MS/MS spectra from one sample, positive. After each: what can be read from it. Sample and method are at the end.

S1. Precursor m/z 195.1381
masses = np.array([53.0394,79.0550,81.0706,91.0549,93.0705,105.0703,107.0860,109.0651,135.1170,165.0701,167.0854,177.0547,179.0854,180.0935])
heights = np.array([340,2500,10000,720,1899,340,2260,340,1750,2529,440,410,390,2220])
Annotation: Composition C12H19O2+; not identified further. CE 27.5.
Peaks: 79.0550: C6H7+; 81.0706: C6H9+; 91.0549: C7H7+; 93.0705: C7H9+; 107.0860: C8H11+; 135.1170: C10H15+
Ranked candidates for C12H18O2 [M+H]+: C=C(C)C1CC=C(C)C(OC(C)=O)C1 33%; (4-prop-1-en-2-ylcyclohexen-1-yl)methyl acetate, C=C(C)C1CC=C(COC(C)=O)CC1 7%; Pinocarvyl acetate, trans-, C=C1C(OC(C)=O)CC2CC1C2(C)C 6%; not listed 54%

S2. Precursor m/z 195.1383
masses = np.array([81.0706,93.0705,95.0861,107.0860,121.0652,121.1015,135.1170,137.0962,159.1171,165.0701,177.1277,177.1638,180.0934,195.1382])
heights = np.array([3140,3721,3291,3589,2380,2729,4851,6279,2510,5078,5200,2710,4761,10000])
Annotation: Composition C12H19O2+; not identified further. CE 27.5.
Peaks: 81.0706: C6H9+; 93.0705: C7H9+; 95.0861: C7H11+; 107.0860: C8H11+; 121.0652: C8H9O+; 121.1015: C9H13+; 135.1170: C10H15+; 137.0962: C9H13O+; 159.1171: C12H15+; 177.1277: C12H17O+; 195.1382: C12H19O2+ precursor

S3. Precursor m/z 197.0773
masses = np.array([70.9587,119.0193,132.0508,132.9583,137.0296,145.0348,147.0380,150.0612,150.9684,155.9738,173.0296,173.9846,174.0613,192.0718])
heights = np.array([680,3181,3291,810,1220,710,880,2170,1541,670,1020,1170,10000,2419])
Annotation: Unknown. CE 27.5.

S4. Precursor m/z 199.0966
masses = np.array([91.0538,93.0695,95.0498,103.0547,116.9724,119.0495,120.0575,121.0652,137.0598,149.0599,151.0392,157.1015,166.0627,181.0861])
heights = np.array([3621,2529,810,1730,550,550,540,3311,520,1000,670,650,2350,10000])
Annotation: Likely formula C10H14O4 ([M+H]+, ion C10H15O4+). Class: Phenols. CE 27.5.
Peaks: 91.0538: C7H7+; 93.0695: C7H9+; 95.0498: C6H7O+; 103.0547: C8H7+; 119.0495: C8H7O+; 121.0652: C8H9O+; 137.0598: C8H9O2+; 149.0599: C9H9O2+; 151.0392: C8H7O3+; 166.0627: C9H10O3+•; 181.0861: C10H13O3+

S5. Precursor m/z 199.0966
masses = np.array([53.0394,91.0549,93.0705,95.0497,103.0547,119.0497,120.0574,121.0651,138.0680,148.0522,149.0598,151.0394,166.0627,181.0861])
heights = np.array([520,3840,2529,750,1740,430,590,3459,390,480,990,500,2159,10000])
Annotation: Likely formula C10H14O4 ([M+H]+, ion C10H15O4+). Class: Phenols. CE 27.5.
Peaks: 53.0394: C4H5+; 91.0549: C7H7+; 93.0705: C7H9+; 95.0497: C6H7O+; 103.0547: C8H7+; 119.0497: C8H7O+; 121.0651: C8H9O+; 149.0598: C9H9O2+; 151.0394: C8H7O3+; 166.0627: C9H10O3+•; 181.0861: C10H13O3+

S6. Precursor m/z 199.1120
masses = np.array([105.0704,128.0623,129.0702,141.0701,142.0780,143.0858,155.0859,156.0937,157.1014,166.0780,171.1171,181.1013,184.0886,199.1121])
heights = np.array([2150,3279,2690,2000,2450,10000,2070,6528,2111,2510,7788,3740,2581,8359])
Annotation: Composition C14H15O+; not identified further. CE 27.5.
Peaks: 105.0704: C8H9+; 128.0623: C10H8+•; 129.0702: C10H9+; 141.0701: C11H9+; 142.0780: C11H10+•; 143.0858: C11H11+; 155.0859: C12H11+; 156.0937: C12H12+•; 157.1014: C12H13+; 166.0780: C13H10+•; 171.1171: C13H15+; 181.1013: C14H13+; 184.0886: C13H12O+•; 199.1121: C14H15O+ precursor

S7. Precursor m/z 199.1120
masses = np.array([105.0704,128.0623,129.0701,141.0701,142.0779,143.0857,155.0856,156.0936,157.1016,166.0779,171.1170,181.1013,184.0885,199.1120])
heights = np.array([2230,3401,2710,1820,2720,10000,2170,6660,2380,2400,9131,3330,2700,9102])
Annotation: Composition C14H15O+; not identified further. CE 27.5.
Peaks: 105.0704: C8H9+; 128.0623: C10H8+•; 129.0701: C10H9+; 141.0701: C11H9+; 142.0779: C11H10+•; 143.0857: C11H11+; 155.0856: C12H11+; 156.0936: C12H12+•; 157.1016: C12H13+; 166.0779: C13H10+•; 171.1170: C13H15+; 181.1013: C14H13+; 184.0885: C13H12O+•; 199.1120: C14H15O+ precursor

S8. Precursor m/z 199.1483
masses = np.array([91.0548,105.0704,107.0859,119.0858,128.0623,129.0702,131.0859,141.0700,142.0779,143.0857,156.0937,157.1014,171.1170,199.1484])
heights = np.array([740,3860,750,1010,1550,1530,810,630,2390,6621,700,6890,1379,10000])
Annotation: Composition C15H19+; not identified further. CE 27.5.
Peaks: 91.0548: C7H7+; 105.0704: C8H9+; 107.0859: C8H11+; 119.0858: C9H11+; 128.0623: C10H8+•; 129.0702: C10H9+; 131.0859: C10H11+; 141.0700: C11H9+; 142.0779: C11H10+•; 143.0857: C11H11+; 156.0937: C12H12+•; 157.1014: C12H13+; 171.1170: C13H15+; 199.1484: C15H19+ precursor

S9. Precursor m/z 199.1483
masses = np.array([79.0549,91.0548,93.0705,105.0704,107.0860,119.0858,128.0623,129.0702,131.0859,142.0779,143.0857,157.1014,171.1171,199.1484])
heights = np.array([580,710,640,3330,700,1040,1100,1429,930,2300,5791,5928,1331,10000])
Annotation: Composition C15H19+; not identified further. CE 27.5.
Peaks: 79.0549: C6H7+; 91.0548: C7H7+; 93.0705: C7H9+; 105.0704: C8H9+; 107.0860: C8H11+; 119.0858: C9H11+; 128.0623: C10H8+•; 129.0702: C10H9+; 131.0859: C10H11+; 142.0779: C11H10+•; 143.0857: C11H11+; 157.1014: C12H13+; 171.1171: C13H15+; 199.1484: C15H19+ precursor

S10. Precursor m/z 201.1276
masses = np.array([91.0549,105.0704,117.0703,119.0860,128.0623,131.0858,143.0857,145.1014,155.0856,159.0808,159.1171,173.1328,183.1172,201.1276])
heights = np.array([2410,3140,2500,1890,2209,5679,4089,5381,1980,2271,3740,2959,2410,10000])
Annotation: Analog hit: 8a-methyl-3,5-dimethylidene-dodecahydronaphtho[2,3-b]furan-2-one | C=C1C(=O)OC2CC3(C)CCCC(=C)C3CC12 | [M+H-H2O]+ | delta -14.0157 | -CH2. 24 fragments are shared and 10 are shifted. That gives C14H17O+. Treat the relationship as a lead only. CE 27.5.
Peaks: 91.0549: C7H7+; 105.0704: C8H9+; 117.0703: C9H9+; 119.0860: C9H11+; 128.0623: C10H8+•; 131.0858: C10H11+; 143.0857: C11H11+; 145.1014: C11H13+; 155.0856: C12H11+; 159.0808: C11H11O+; 159.1171: C12H15+; 173.1328: C13H17+; 183.1172: C14H15+; 201.1276: C14H17O+ precursor

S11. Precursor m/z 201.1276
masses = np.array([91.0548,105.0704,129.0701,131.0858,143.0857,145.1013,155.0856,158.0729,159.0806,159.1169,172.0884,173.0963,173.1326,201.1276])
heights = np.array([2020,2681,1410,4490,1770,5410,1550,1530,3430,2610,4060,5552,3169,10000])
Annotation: Composition C14H17O+; not identified further. CE 27.5.
Peaks: 91.0548: C7H7+; 105.0704: C8H9+; 129.0701: C10H9+; 131.0858: C10H11+; 143.0857: C11H11+; 145.1013: C11H13+; 155.0856: C12H11+; 158.0729: C11H10O+•; 159.0806: C11H11O+; 159.1169: C12H15+; 172.0884: C12H12O+•; 173.0963: C12H13O+; 173.1326: C13H17+; 201.1276: C14H17O+ precursor

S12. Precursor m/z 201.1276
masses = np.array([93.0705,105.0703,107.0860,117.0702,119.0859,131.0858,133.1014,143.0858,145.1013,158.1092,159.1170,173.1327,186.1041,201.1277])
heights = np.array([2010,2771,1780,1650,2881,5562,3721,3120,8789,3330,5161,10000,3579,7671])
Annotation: Composition C14H17O+; not identified further. CE 27.5.
Peaks: 93.0705: C7H9+; 105.0703: C8H9+; 107.0860: C8H11+; 117.0702: C9H9+; 119.0859: C9H11+; 131.0858: C10H11+; 133.1014: C10H13+; 143.0858: C11H11+; 145.1013: C11H13+; 158.1092: C12H14+•; 159.1170: C12H15+; 173.1327: C13H17+; 186.1041: C13H14O+•; 201.1277: C14H17O+ precursor

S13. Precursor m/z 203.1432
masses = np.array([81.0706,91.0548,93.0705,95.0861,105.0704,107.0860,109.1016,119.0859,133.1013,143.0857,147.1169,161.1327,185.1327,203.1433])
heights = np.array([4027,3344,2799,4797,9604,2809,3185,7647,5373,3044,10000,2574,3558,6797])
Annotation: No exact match. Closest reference: 8a-methyl-3,5-dimethylidene-dodecahydronaphtho[2,3-b]furan-2-one, C=C1C(=O)OC2CC3(C)CCCC(=C)C3CC12 ([M+H-H2O]+ 215.1430), shifted by -12.0000 (-C). 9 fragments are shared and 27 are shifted. Ion formula C14H19O+. Treat the relationship as a lead only. CE 27.5.
Peaks: 81.0706: C6H9+; 91.0548: C7H7+; 93.0705: C7H9+; 95.0861: C7H11+; 105.0704: C8H9+; 107.0860: C8H11+; 119.0859: C9H11+; 133.1013: C10H13+; 143.0857: C11H11+; 147.1169: C11H15+; 161.1327: C12H17+; 185.1327: C14H17+; 203.1433: C14H19O+ precursor

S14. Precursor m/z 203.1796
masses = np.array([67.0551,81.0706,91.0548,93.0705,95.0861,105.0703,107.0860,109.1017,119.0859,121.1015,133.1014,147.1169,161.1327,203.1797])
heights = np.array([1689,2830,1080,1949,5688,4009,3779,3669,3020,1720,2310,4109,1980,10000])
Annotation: Composition C15H23+; not identified further. CE 27.5.
Peaks: 67.0551: C5H7+; 81.0706: C6H9+; 91.0548: C7H7+; 93.0705: C7H9+; 95.0861: C7H11+; 105.0703: C8H9+; 107.0860: C8H11+; 109.1017: C8H13+; 119.0859: C9H11+; 121.1015: C9H13+; 133.1014: C10H13+; 147.1169: C11H15+; 161.1327: C12H17+; 203.1797: C15H23+ precursor

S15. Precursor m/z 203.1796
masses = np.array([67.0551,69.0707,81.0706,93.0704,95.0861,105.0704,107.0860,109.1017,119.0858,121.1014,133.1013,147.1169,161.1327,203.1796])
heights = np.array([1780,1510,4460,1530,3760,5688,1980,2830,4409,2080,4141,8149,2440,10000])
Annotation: Composition C15H23+; not identified further. CE 27.5.
Peaks: 67.0551: C5H7+; 69.0707: C5H9+; 81.0706: C6H9+; 93.0704: C7H9+; 95.0861: C7H11+; 105.0704: C8H9+; 107.0860: C8H11+; 109.1017: C8H13+; 119.0858: C9H11+; 121.1014: C9H13+; 133.1013: C10H13+; 147.1169: C11H15+; 161.1327: C12H17+; 203.1796: C15H23+ precursor

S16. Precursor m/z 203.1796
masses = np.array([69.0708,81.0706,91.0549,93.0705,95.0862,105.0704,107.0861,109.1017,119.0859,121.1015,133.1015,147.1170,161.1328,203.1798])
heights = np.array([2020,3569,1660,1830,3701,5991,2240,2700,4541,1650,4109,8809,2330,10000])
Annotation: Composition C15H23+; not identified further. CE 27.5.
Peaks: 69.0708: C5H9+; 81.0706: C6H9+; 91.0549: C7H7+; 93.0705: C7H9+; 95.0862: C7H11+; 105.0704: C8H9+; 107.0861: C8H11+; 109.1017: C8H13+; 119.0859: C9H11+; 121.1015: C9H13+; 133.1015: C10H13+; 147.1170: C11H15+; 161.1328: C12H17+; 203.1798: C15H23+ precursor

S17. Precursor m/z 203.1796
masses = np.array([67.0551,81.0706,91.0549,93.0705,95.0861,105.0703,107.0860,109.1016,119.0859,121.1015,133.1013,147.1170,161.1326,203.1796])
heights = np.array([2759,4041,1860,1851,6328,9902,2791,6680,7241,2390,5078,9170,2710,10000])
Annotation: Composition C15H23+; not identified further. CE 27.5.
Peaks: 67.0551: C5H7+; 81.0706: C6H9+; 91.0549: C7H7+; 93.0705: C7H9+; 95.0861: C7H11+; 105.0703: C8H9+; 107.0860: C8H11+; 109.1016: C8H13+; 119.0859: C9H11+; 121.1015: C9H13+; 133.1013: C10H13+; 147.1170: C11H15+; 161.1326: C12H17+; 203.1796: C15H23+ precursor

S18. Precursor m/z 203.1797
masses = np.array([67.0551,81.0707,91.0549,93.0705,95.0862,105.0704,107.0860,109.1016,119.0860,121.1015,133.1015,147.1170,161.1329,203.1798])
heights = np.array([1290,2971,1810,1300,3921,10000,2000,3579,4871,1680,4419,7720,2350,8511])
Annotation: Composition C15H23+; not identified further. CE 27.5.
Peaks: 67.0551: C5H7+; 81.0707: C6H9+; 91.0549: C7H7+; 93.0705: C7H9+; 95.0862: C7H11+; 105.0704: C8H9+; 107.0860: C8H11+; 109.1016: C8H13+; 119.0860: C9H11+; 121.1015: C9H13+; 133.1015: C10H13+; 147.1170: C11H15+; 161.1329: C12H17+; 203.1798: C15H23+ precursor

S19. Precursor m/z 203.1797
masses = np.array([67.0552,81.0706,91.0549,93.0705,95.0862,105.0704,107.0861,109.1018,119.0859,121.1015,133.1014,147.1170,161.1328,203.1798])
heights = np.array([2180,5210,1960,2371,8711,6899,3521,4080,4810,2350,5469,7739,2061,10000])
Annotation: Composition C15H23+; not identified further. CE 27.5.
Peaks: 67.0552: C5H7+; 81.0706: C6H9+; 91.0549: C7H7+; 93.0705: C7H9+; 95.0862: C7H11+; 105.0704: C8H9+; 107.0861: C8H11+; 109.1018: C8H13+; 119.0859: C9H11+; 121.1015: C9H13+; 133.1014: C10H13+; 147.1170: C11H15+; 161.1328: C12H17+; 203.1798: C15H23+ precursor

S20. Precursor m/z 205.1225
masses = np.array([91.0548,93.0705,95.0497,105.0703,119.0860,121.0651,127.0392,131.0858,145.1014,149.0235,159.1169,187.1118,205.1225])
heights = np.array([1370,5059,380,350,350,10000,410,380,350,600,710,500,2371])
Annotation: Composition C13H17O2+; not identified further. CE 27.5.
Peaks: 91.0548: C7H7+; 93.0705: C7H9+; 121.0651: C8H9O+; 159.1169: C12H15+; 187.1118: C13H15O+; 205.1225: C13H17O2+ precursor

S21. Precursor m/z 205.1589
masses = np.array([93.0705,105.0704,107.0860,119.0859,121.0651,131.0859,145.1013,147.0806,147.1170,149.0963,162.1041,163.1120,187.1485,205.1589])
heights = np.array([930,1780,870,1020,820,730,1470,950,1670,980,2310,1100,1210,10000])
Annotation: Composition C14H21O+; not identified further. CE 27.5.
Peaks: 93.0705: C7H9+; 105.0704: C8H9+; 107.0860: C8H11+; 119.0859: C9H11+; 121.0651: C8H9O+; 131.0859: C10H11+; 145.1013: C11H13+; 147.0806: C10H11O+; 147.1170: C11H15+; 149.0963: C10H13O+; 162.1041: C11H14O+•; 163.1120: C11H15O+; 187.1485: C14H19+; 205.1589: C14H21O+ precursor

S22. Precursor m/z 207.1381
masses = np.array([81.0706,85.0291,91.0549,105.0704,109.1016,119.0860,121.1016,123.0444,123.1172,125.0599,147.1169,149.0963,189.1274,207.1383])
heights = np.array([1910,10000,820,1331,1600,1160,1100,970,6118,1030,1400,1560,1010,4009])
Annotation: Composition C13H19O2+; not identified further. CE 27.5.
Peaks: 81.0706: C6H9+; 85.0291: C4H5O2+; 91.0549: C7H7+; 105.0704: C8H9+; 109.1016: C8H13+; 119.0860: C9H11+; 121.1016: C9H13+; 123.0444: C7H7O2+; 123.1172: C9H15+; 125.0599: C7H9O2+; 147.1169: C11H15+; 149.0963: C10H13O+; 189.1274: C13H17O+; 207.1383: C13H19O2+ precursor

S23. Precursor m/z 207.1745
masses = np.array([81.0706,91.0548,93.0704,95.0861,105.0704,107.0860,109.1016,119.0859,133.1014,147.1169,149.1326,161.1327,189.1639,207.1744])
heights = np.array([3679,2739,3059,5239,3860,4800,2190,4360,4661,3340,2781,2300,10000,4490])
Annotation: Composition C14H23O+; not identified further. CE 27.5.
Peaks: 81.0706: C6H9+; 91.0548: C7H7+; 93.0704: C7H9+; 95.0861: C7H11+; 105.0704: C8H9+; 107.0860: C8H11+; 109.1016: C8H13+; 119.0859: C9H11+; 133.1014: C10H13+; 147.1169: C11H15+; 149.1326: C11H17+; 161.1327: C12H17+; 189.1639: C14H21+; 207.1744: C14H23O+ precursor

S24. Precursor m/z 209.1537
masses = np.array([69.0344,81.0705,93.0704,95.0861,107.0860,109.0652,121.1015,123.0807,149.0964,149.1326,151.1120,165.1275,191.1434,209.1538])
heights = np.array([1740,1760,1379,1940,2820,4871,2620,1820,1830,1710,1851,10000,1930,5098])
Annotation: Composition C13H21O2+; not identified further. CE 27.5.
Peaks: 69.0344: C4H5O+; 81.0705: C6H9+; 93.0704: C7H9+; 95.0861: C7H11+; 107.0860: C8H11+; 109.0652: C7H9O+; 121.1015: C9H13+; 123.0807: C8H11O+; 149.0964: C10H13O+; 149.1326: C11H17+; 151.1120: C10H15O+; 165.1275: C11H17O+; 191.1434: C13H19O+; 209.1538: C13H21O2+ precursor

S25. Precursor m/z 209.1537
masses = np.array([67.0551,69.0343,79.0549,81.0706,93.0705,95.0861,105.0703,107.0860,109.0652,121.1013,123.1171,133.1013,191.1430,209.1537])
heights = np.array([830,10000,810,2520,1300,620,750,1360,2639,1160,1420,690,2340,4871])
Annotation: Composition C13H21O2+; not identified further. CE 27.5.
Peaks: 67.0551: C5H7+; 69.0343: C4H5O+; 79.0549: C6H7+; 81.0706: C6H9+; 93.0705: C7H9+; 95.0861: C7H11+; 105.0703: C8H9+; 107.0860: C8H11+; 109.0652: C7H9O+; 121.1013: C9H13+; 123.1171: C9H15+; 133.1013: C10H13+; 191.1430: C13H19O+; 209.1537: C13H21O2+ precursor

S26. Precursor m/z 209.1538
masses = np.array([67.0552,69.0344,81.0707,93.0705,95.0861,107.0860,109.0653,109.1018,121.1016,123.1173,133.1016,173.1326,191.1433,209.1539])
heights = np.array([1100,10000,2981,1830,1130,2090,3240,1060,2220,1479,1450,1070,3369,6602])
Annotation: Composition C13H21O2+; not identified further. CE 27.5.
Peaks: 67.0552: C5H7+; 69.0344: C4H5O+; 81.0707: C6H9+; 93.0705: C7H9+; 95.0861: C7H11+; 107.0860: C8H11+; 109.0653: C7H9O+; 109.1018: C8H13+; 121.1016: C9H13+; 123.1173: C9H15+; 133.1016: C10H13+; 173.1326: C13H17+; 191.1433: C13H19O+; 209.1539: C13H21O2+ precursor

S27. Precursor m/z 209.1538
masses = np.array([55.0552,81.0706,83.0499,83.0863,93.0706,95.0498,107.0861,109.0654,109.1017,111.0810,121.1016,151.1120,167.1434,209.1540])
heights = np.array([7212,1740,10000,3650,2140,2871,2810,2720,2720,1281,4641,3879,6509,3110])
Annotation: Composition C13H21O2+; not identified further. CE 27.5.
Peaks: 55.0552: C4H7+; 81.0706: C6H9+; 83.0499: C5H7O+; 83.0863: C6H11+; 93.0706: C7H9+; 95.0498: C6H7O+; 107.0861: C8H11+; 109.0654: C7H9O+; 109.1017: C8H13+; 111.0810: C7H11O+; 121.1016: C9H13+; 151.1120: C10H15O+; 167.1434: C11H19O+; 209.1540: C13H21O2+ precursor

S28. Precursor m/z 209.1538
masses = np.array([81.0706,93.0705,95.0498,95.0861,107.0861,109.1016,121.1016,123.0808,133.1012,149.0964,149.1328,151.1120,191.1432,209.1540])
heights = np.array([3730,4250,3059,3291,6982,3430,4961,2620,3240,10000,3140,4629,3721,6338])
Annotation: Composition C13H21O2+; not identified further. CE 27.5.
Peaks: 81.0706: C6H9+; 93.0705: C7H9+; 95.0498: C6H7O+; 95.0861: C7H11+; 107.0861: C8H11+; 109.1016: C8H13+; 121.1016: C9H13+; 123.0808: C8H11O+; 133.1012: C10H13+; 149.0964: C10H13O+; 149.1328: C11H17+; 151.1120: C10H15O+; 191.1432: C13H19O+; 209.1540: C13H21O2+ precursor

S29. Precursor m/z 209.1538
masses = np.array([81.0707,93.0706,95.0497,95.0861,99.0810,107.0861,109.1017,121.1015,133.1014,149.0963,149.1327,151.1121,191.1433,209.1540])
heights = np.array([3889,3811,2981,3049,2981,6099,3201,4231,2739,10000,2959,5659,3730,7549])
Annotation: Composition C13H21O2+; not identified further. CE 27.5.
Peaks: 81.0707: C6H9+; 93.0706: C7H9+; 95.0497: C6H7O+; 95.0861: C7H11+; 99.0810: C6H11O+; 107.0861: C8H11+; 109.1017: C8H13+; 121.1015: C9H13+; 133.1014: C10H13+; 149.0963: C10H13O+; 149.1327: C11H17+; 151.1121: C10H15O+; 191.1433: C13H19O+; 209.1540: C13H21O2+ precursor

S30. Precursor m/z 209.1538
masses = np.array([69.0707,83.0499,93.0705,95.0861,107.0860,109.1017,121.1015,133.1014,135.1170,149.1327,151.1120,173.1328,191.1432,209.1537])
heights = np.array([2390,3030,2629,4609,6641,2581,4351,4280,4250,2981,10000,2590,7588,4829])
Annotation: Composition C13H21O2+; not identified further. CE 27.5.
Peaks: 69.0707: C5H9+; 83.0499: C5H7O+; 93.0705: C7H9+; 95.0861: C7H11+; 107.0860: C8H11+; 109.1017: C8H13+; 121.1015: C9H13+; 133.1014: C10H13+; 135.1170: C10H15+; 149.1327: C11H17+; 151.1120: C10H15O+; 173.1328: C13H17+; 191.1432: C13H19O+; 209.1537: C13H21O2+ precursor

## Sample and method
Species named by the depositors: Laurus nobilis
Acquired on: Q Exactive
Dataset: Reference metabolome of Laurus nobilis, several tissues, redundant spectra removed
